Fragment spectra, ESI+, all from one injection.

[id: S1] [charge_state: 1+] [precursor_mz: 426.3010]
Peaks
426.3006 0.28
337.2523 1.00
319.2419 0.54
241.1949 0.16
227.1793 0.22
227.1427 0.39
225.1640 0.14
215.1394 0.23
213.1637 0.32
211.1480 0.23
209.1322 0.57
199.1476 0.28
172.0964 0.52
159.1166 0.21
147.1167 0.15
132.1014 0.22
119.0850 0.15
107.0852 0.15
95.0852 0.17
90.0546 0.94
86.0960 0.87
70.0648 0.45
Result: Composition C27H40NO3+; not identified further. tR 471 s.
Fragment ions: 70.0648 C4H8N+ | 86.0960 C5H12N+ | 90.0546 C3H8NO2+ | 95.0852 C7H11+ | 107.0852 C8H11+ | 119.0850 C9H11+ | 132.1014 C6H14NO2+ | 147.1167 C11H15+ | 159.1166 C12H15+ | 172.0964 C8H14NO3+ | 199.1476 C15H19+ | 209.1322 C16H17+ | 211.1480 C16H19+ | 213.1637 C16H21+ | 225.1640 C17H21+ | 227.1427 C16H19O+ | 227.1793 C17H23+ | 241.1949 C18H25+ | 319.2419 C24H31+ | 337.2523 C24H33O+ (loss of C3H7NO2) | 426.3006 C27H40NO3+ precursor

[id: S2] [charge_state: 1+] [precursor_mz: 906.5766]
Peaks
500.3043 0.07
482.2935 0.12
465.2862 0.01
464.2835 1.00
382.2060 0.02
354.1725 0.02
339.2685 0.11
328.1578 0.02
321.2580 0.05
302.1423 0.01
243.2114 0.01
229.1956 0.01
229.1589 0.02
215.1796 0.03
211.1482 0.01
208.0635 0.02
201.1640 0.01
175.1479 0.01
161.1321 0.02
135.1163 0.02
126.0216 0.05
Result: Unknown. tR 472 s.

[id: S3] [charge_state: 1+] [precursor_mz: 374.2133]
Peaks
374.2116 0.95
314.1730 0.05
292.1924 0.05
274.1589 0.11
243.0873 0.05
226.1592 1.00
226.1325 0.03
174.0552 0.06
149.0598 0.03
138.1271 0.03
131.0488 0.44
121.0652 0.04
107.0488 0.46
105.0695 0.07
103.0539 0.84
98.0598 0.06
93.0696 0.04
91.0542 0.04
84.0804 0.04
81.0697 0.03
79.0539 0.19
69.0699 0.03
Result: Composition C25H28NO2+; not identified further. tR 474 s.
Fragment ions: 79.0539 C6H7+ | 91.0542 C7H7+ | 98.0598 C5H8NO+ | 103.0539 C8H7+ | 105.0695 C8H9+ | 107.0488 C7H7O+ | 121.0652 C8H9O+ | 131.0488 C9H7O+ | 174.0552 C10H8NO2+ | 226.1592 C16H20N+ | 274.1589 C20H20N+ | 374.2116 C25H28NO2+ precursor

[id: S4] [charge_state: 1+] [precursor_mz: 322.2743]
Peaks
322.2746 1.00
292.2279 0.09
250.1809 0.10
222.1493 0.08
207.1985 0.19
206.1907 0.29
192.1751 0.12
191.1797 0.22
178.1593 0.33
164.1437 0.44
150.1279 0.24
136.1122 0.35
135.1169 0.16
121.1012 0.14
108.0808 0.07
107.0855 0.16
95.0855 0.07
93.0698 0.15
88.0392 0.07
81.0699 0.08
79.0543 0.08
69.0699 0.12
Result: Likely formula C20H35NO2 ([M+H]+, ion C20H36NO2+). tR 474 s.
Fragment ions: 69.0699 C5H9+ | 79.0543 C6H7+ | 81.0699 C6H9+ | 88.0392 C3H6NO2+ | 93.0698 C7H9+ | 95.0855 C7H11+ | 107.0855 C8H11+ | 108.0808 C7H10N+ | 121.1012 C9H13+ | 135.1169 C10H15+ | 136.1122 C9H14N+ | 150.1279 C10H16N+ | 164.1437 C11H18N+ | 178.1593 C12H20N+ | 191.1797 C14H23+ | 192.1751 C13H22N+ | 206.1907 C14H24N+ | 222.1493 C13H20NO2+ | 250.1809 C15H24NO2+ (loss of C5H12) | 292.2279 C18H30NO2+ (loss of C2H6) | 322.2746 C20H36NO2+ precursor

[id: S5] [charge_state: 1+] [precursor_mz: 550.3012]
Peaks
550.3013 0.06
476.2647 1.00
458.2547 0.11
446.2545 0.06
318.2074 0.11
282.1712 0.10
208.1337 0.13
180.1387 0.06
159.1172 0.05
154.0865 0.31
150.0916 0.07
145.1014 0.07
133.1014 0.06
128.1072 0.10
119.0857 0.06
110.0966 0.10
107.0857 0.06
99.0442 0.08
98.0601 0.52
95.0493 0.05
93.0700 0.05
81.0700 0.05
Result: Likely formula C29H43NO9 ([M+H]+, ion C29H44NO9+). tR 475 s.
Fragment ions: 81.0700 C6H9+ | 93.0700 C7H9+ | 95.0493 C6H7O+ | 98.0601 C5H8NO+ | 99.0442 C5H7O2+ | 107.0857 C8H11+ | 110.0966 C7H12N+ | 119.0857 C9H11+ | 128.1072 C7H14NO+ | 133.1014 C10H13+ | 145.1014 C11H13+ | 150.0916 C9H12NO+ | 154.0865 C8H12NO2+ | 159.1172 C12H15+ | 180.1387 C11H18NO+ | 208.1337 C12H18NO2+ | 282.1712 C15H24NO4+ | 318.2074 C19H28NO3+ | 446.2545 C25H36NO6+ | 458.2547 C26H36NO6+ (loss of C3H8O3) | 476.2647 C26H38NO7+ (loss of C3H6O2) | 550.3013 C29H44NO9+ precursor
Ranked candidates for C29H43NO9 [M+H]+: 0.12 COC(=O)CC1CC2(CO2)C(O)C(C=CC(C)=CCC2OC(C)C(NC(=O)C=CC(C)OC(C)=O)CC2C)O1 | 0.08 CCC(=O)OC(C)C=CC(=O)NC1CC(C)C(CC=C(C)C=CC2OC(CC(=O)O)CC3(CO3)C2O)OC1C (in silico) | 0.04 COC1CC2(CO2)C(OC(C)=O)C(C=CC(C)=CCC2OC(C)C(NC(=O)C=CC(C)OC(C)=O)CC2C)O1 | 0.76 other

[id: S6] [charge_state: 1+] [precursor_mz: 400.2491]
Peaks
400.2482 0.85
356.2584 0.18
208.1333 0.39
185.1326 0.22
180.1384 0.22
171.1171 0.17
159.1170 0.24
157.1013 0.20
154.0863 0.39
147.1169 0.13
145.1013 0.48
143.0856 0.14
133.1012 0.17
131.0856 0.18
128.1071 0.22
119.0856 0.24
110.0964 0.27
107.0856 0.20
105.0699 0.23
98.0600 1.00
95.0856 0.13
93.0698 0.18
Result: Composition C24H34NO4+; not identified further. tR 476 s.
Fragment ions: 93.0698 C7H9+ | 95.0856 C7H11+ | 98.0600 C5H8NO+ | 105.0699 C8H9+ | 107.0856 C8H11+ | 110.0964 C7H12N+ | 119.0856 C9H11+ | 128.1071 C7H14NO+ | 131.0856 C10H11+ | 133.1012 C10H13+ | 143.0856 C11H11+ | 145.1013 C11H13+ | 147.1169 C11H15+ | 154.0863 C8H12NO2+ | 157.1013 C12H13+ | 159.1170 C12H15+ | 171.1171 C13H15+ | 180.1384 C11H18NO+ | 185.1326 C14H17+ | 208.1333 C12H18NO2+ | 356.2584 C23H34NO2+ (loss of CO2) | 400.2482 C24H34NO4+ precursor

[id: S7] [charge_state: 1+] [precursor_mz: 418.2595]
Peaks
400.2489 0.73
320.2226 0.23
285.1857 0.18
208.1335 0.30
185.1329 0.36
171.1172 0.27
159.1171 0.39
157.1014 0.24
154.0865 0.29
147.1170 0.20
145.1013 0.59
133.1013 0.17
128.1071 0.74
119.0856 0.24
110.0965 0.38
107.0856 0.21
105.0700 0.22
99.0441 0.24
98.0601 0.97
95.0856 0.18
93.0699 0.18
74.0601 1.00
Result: Likely formula C24H35NO5 ([M+H]+, ion C24H36NO5+). tR 476 s.
Fragment ions: 74.0601 C3H8NO+ | 93.0699 C7H9+ | 95.0856 C7H11+ | 98.0601 C5H8NO+ | 99.0441 C5H7O2+ | 105.0700 C8H9+ | 107.0856 C8H11+ | 110.0965 C7H12N+ | 119.0856 C9H11+ | 128.1071 C7H14NO+ | 133.1013 C10H13+ | 145.1013 C11H13+ | 147.1170 C11H15+ | 154.0865 C8H12NO2+ | 157.1014 C12H13+ | 159.1171 C12H15+ | 171.1172 C13H15+ | 185.1329 C14H17+ | 208.1335 C12H18NO2+ | 285.1857 C19H25O2+ | 320.2226 C19H30NO3+ (loss of C5H6O2) | 400.2489 C24H34NO4+ (loss of H2O)
Ranked candidates for C24H35NO5 [M+H]+: 0.09 CC(C=CC1CC(C)=CC(=O)O1)=CCC1OC(C)C(NC(=O)C=CC(C)O)CC1C (in silico) | 0.09 CC(=O)C=CC(=O)NC1CC(C)C(CC=C(C)C=CC2CC3(CCO2)CO3)OC1C | 0.82 other

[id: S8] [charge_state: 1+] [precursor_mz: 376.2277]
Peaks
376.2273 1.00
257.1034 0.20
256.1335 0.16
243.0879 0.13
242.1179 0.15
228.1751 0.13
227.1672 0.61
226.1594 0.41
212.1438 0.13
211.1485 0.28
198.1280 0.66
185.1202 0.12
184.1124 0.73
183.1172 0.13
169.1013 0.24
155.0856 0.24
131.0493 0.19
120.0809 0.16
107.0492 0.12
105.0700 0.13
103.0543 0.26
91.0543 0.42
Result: Ion formula probably C25H30NO2+. tR 477 s.
Fragment ions: 91.0543 C7H7+ | 103.0543 C8H7+ | 105.0700 C8H9+ | 107.0492 C7H7O+ | 120.0809 C8H10N+ | 131.0493 C9H7O+ | 155.0856 C12H11+ | 169.1013 C13H13+ | 183.1172 C14H15+ | 184.1124 C13H14N+ | 185.1202 C13H15N+• | 198.1280 C14H16N+ | 211.1485 C16H19+ | 212.1438 C15H18N+ | 226.1594 C16H20N+ | 227.1672 C16H21N+• | 228.1751 C16H22N+ | 242.1179 C15H16NO2+ | 256.1335 C16H18NO2+ | 376.2273 C25H30NO2+ precursor

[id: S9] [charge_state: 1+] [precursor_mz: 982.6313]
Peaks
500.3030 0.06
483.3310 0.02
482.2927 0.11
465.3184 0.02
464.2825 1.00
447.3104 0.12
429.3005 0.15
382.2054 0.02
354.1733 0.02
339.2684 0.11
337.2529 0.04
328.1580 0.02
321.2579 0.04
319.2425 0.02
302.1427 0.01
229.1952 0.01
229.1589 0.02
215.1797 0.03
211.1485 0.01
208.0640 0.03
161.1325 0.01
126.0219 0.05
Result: No confident match or formula. tR 478 s.

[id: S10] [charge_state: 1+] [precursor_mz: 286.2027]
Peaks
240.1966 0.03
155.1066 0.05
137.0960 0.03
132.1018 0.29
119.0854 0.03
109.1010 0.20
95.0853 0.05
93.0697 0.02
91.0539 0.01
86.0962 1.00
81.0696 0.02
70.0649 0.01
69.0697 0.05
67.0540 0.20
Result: Level 3: related to the [M+H]+ ion of 3-hydroxydecanoyl leucine, CCCCCCCC(O)CC(=O)NC(CC(C)C)C(=O)O, with -CH4 (-16.0313 Da). So [M+H]+ of C15H27NO4. The scaffold is a hypothesis. tR 478 s.
Fragment ions: 67.0540 C5H7+ | 69.0697 C5H9+ | 70.0649 C4H8N+ | 81.0696 C6H9+ | 86.0962 C5H12N+ | 91.0539 C7H7+ | 93.0697 C7H9+ | 95.0853 C7H11+ | 109.1010 C8H13+ | 119.0854 C9H11+ | 132.1018 C6H14NO2+ | 137.0960 C9H13O+ | 240.1966 C14H26NO2+ (loss of CH2O2)

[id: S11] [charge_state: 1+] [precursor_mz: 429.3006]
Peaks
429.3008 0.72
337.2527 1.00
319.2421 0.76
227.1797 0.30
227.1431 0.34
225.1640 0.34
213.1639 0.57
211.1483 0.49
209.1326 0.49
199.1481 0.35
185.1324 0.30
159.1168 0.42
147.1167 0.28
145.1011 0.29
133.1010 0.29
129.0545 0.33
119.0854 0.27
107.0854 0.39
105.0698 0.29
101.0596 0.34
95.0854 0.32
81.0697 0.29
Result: Composition C27H41O4+; not identified further. Likely class: Steroids and steroid derivatives. tR 479 s.
Fragment ions: 81.0697 C6H9+ | 95.0854 C7H11+ | 101.0596 C5H9O2+ | 105.0698 C8H9+ | 107.0854 C8H11+ | 119.0854 C9H11+ | 129.0545 C6H9O3+ | 133.1010 C10H13+ | 145.1011 C11H13+ | 147.1167 C11H15+ | 159.1168 C12H15+ | 185.1324 C14H17+ | 199.1481 C15H19+ | 209.1326 C16H17+ | 211.1483 C16H19+ | 213.1639 C16H21+ | 225.1640 C17H21+ | 227.1431 C16H19O+ | 227.1797 C17H23+ | 319.2421 C24H31+ | 337.2527 C24H33O+ (loss of C3H8O3) | 429.3008 C27H41O4+ precursor

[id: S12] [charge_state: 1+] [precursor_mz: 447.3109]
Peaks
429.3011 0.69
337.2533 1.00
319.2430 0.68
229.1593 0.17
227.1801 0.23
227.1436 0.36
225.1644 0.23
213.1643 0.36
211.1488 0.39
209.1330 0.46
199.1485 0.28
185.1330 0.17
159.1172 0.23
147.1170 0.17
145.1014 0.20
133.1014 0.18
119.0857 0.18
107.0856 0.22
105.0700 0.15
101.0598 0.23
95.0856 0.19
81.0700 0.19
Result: Composition C27H43O5+; not identified further. tR 479 s.
Fragment ions: 81.0700 C6H9+ | 95.0856 C7H11+ | 101.0598 C5H9O2+ | 105.0700 C8H9+ | 107.0856 C8H11+ | 119.0857 C9H11+ | 133.1014 C10H13+ | 145.1014 C11H13+ | 147.1170 C11H15+ | 159.1172 C12H15+ | 185.1330 C14H17+ | 199.1485 C15H19+ | 209.1330 C16H17+ | 211.1488 C16H19+ | 213.1643 C16H21+ | 225.1644 C17H21+ | 227.1436 C16H19O+ | 227.1801 C17H23+ | 229.1593 C16H21O+ | 319.2430 C24H31+ | 337.2533 C24H33O+ | 429.3011 C27H41O4+ (loss of H2O)

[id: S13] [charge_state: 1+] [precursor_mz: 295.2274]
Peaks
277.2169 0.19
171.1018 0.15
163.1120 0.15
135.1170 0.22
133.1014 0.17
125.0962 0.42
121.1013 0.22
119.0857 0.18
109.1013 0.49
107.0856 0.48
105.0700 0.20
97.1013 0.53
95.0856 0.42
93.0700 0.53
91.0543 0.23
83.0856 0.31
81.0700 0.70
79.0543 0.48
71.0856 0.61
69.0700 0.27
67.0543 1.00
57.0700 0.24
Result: Composition C18H31O3+; not identified further. tR 480 s.
Fragment ions: 57.0700 C4H9+ | 67.0543 C5H7+ | 69.0700 C5H9+ | 71.0856 C5H11+ | 79.0543 C6H7+ | 81.0700 C6H9+ | 83.0856 C6H11+ | 91.0543 C7H7+ | 93.0700 C7H9+ | 95.0856 C7H11+ | 97.1013 C7H13+ | 105.0700 C8H9+ | 107.0856 C8H11+ | 109.1013 C8H13+ | 119.0857 C9H11+ | 121.1013 C9H13+ | 125.0962 C8H13O+ | 133.1014 C10H13+ | 135.1170 C10H15+ | 163.1120 C11H15O+ | 171.1018 C9H15O3+ | 277.2169 C18H29O2+ (loss of H2O)

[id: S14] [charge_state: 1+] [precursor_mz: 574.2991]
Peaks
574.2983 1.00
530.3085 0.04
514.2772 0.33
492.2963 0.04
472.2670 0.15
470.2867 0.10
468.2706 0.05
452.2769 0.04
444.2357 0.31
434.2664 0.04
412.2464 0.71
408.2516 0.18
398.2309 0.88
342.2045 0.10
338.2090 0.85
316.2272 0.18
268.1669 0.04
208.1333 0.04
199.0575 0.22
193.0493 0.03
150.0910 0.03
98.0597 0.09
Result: Likely formula C29H45NO9 ([M+Na]+, ion C29H45NNaO9+). tR 480 s.
Fragment ions: 98.0597 C5H8NO+ | 199.0575 C7H12NaO5+ | 208.1333 C12H18NO2+ | 268.1669 C16H23NNaO+ | 316.2272 C20H30NO2+ | 338.2090 C20H29NNaO2+ | 342.2045 C19H29NNaO3+ | 398.2309 C22H33NNaO4+ | 408.2516 C24H35NNaO3+ | 412.2464 C23H35NNaO4+ | 434.2664 C26H37NNaO3+ | 444.2357 C23H35NNaO6+ | 452.2769 C26H39NNaO4+ | 468.2706 C26H39NNaO5+ | 470.2867 C26H41NNaO5+ | 472.2670 C25H39NNaO6+ | 492.2963 C27H42NO7+ (loss of C2H3NaO2) | 514.2772 C27H41NNaO7+ (loss of C2H4O2) | 530.3085 C28H45NNaO7+ (loss of CO2) | 574.2983 C29H45NNaO9+ precursor

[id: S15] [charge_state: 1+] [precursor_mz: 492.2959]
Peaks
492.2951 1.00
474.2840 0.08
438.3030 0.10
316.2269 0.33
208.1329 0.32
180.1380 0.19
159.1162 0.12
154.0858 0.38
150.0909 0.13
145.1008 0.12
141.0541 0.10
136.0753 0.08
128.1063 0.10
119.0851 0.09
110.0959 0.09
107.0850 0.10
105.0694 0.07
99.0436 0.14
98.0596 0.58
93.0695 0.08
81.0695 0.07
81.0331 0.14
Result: Composition C27H42NO7+; not identified further. tR 481 s.
Fragment ions: 81.0331 C5H5O+ | 81.0695 C6H9+ | 93.0695 C7H9+ | 98.0596 C5H8NO+ | 99.0436 C5H7O2+ | 105.0694 C8H9+ | 107.0850 C8H11+ | 110.0959 C7H12N+ | 119.0851 C9H11+ | 128.1063 C7H14NO+ | 136.0753 C8H10NO+ | 141.0541 C7H9O3+ | 145.1008 C11H13+ | 150.0909 C9H12NO+ | 154.0858 C8H12NO2+ | 159.1162 C12H15+ | 180.1380 C11H18NO+ | 208.1329 C12H18NO2+ | 316.2269 C20H30NO2+ | 474.2840 C27H40NO6+ (loss of H2O) | 492.2951 C27H42NO7+ precursor

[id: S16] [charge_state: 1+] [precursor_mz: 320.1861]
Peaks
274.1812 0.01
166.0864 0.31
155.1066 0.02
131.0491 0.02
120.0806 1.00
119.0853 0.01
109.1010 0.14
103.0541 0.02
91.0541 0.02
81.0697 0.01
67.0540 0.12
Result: Level 3: related to the [M+H]+ ion of 3-hydroxynonanoyl phenylalanine, CCCCCCC(O)CC(=O)NC(Cc1ccccc1)C(=O)O, with -H2 (-2.0157 Da). That gives C18H25NO4 ([M+H]+). Most simply two fewer hydrogens (one more ring or double bond), position undetermined. Treat the relationship as a lead only. tR 481 s.
Fragment ions: 67.0540 C5H7+ | 81.0697 C6H9+ | 91.0541 C7H7+ | 109.1010 C8H13+ | 119.0853 C9H11+ | 120.0806 C8H10N+ | 131.0491 C9H7O+ | 166.0864 C9H12NO2+ | 274.1812 C17H24NO2+ (loss of CH2O2)

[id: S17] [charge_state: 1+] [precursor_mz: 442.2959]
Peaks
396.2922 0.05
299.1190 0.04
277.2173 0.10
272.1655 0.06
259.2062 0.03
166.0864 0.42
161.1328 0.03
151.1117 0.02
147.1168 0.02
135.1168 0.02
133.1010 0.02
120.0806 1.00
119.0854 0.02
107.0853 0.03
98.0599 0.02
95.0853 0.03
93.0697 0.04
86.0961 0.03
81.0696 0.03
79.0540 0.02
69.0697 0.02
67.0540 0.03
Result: Level 3: related to FA 18:3 amide of phenylalanine, with +O (+15.9949 Da). Formula C27H39NO4, [M+H]+. Most simply an extra oxygen (hydroxylated or oxidized form), position undetermined. The link is tentative. tR 482 s.
Fragment ions: 67.0540 C5H7+ | 69.0697 C5H9+ | 79.0540 C6H7+ | 81.0696 C6H9+ | 93.0697 C7H9+ | 95.0853 C7H11+ | 107.0853 C8H11+ | 119.0854 C9H11+ | 120.0806 C8H10N+ | 133.1010 C10H13+ | 135.1168 C10H15+ | 147.1168 C11H15+ | 151.1117 C10H15O+ | 161.1328 C12H17+ | 166.0864 C9H12NO2+ | 259.2062 C18H27O+ | 277.2173 C18H29O2+

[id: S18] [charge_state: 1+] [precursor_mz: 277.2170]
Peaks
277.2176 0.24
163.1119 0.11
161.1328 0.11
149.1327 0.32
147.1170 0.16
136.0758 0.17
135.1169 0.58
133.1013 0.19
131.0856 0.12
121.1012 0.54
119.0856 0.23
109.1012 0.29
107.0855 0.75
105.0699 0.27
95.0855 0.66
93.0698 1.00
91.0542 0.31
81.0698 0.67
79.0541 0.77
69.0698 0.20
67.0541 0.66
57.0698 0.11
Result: Composition C18H29O2+; not identified further. tR 483 s.
Fragment ions: 57.0698 C4H9+ | 67.0541 C5H7+ | 69.0698 C5H9+ | 79.0541 C6H7+ | 81.0698 C6H9+ | 91.0542 C7H7+ | 93.0698 C7H9+ | 95.0855 C7H11+ | 105.0699 C8H9+ | 107.0855 C8H11+ | 109.1012 C8H13+ | 119.0856 C9H11+ | 121.1012 C9H13+ | 131.0856 C10H11+ | 133.1013 C10H13+ | 135.1169 C10H15+ | 147.1170 C11H15+ | 149.1327 C11H17+ | 161.1328 C12H17+ | 163.1119 C11H15O+ | 277.2176 C18H29O2+ precursor

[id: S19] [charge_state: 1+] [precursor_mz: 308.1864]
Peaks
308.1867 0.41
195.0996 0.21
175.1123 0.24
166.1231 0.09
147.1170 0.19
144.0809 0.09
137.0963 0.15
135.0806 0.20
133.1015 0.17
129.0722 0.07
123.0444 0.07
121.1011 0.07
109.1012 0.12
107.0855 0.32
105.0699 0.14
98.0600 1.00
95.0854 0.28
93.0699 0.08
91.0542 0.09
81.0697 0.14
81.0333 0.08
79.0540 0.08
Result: Composition C17H26NO4+; not identified further. tR 483 s.
Fragment ions: 79.0540 C6H7+ | 81.0333 C5H5O+ | 81.0697 C6H9+ | 91.0542 C7H7+ | 93.0699 C7H9+ | 95.0854 C7H11+ | 98.0600 C5H8NO+ | 105.0699 C8H9+ | 107.0855 C8H11+ | 109.1012 C8H13+ | 121.1011 C9H13+ | 123.0444 C7H7O2+ | 133.1015 C10H13+ | 135.0806 C9H11O+ | 137.0963 C9H13O+ | 144.0809 C10H10N+ | 147.1170 C11H15+ | 166.1231 C10H16NO+ | 175.1123 C12H15O+ | 308.1867 C17H26NO4+ precursor

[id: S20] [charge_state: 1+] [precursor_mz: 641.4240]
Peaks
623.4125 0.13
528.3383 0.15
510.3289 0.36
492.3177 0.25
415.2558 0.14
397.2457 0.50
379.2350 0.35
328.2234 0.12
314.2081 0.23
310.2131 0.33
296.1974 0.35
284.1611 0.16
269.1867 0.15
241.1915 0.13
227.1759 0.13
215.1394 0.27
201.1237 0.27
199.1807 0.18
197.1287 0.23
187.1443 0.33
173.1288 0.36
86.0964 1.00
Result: Likely formula C31H56N6O8 ([M+H]+, ion C31H57N6O8+). tR 484 s.
Fragment ions: 86.0964 C5H12N+ | 173.1288 C8H17N2O2+ | 187.1443 C9H19N2O2+ | 197.1287 C10H17N2O2+ | 199.1807 C11H23N2O+ | 201.1237 C9H17N2O3+ | 215.1394 C10H19N2O3+ | 227.1759 C12H23N2O2+ | 241.1915 C13H25N2O2+ | 269.1867 C14H25N2O3+ | 284.1611 C13H22N3O4+ | 296.1974 C15H26N3O3+ | 310.2131 C16H28N3O3+ | 314.2081 C15H28N3O4+ | 328.2234 C16H30N3O4+ | 379.2350 C19H31N4O4+ | 397.2457 C19H33N4O5+ | 415.2558 C19H35N4O6+ | 492.3177 C25H42N5O5+ | 510.3289 C25H44N5O6+ | 528.3383 C25H46N5O7+ | 623.4125 C31H55N6O7+ (loss of H2O)

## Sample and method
Organism or sample type: Burkholderia
MS platform: Orbitrap ID-X
Preparation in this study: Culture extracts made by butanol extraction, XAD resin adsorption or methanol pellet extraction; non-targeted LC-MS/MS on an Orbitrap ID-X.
Sample metadata: medium: 2S4G; extract: butanol; method: Orbitrap ID-X LC-MS/MS
Study: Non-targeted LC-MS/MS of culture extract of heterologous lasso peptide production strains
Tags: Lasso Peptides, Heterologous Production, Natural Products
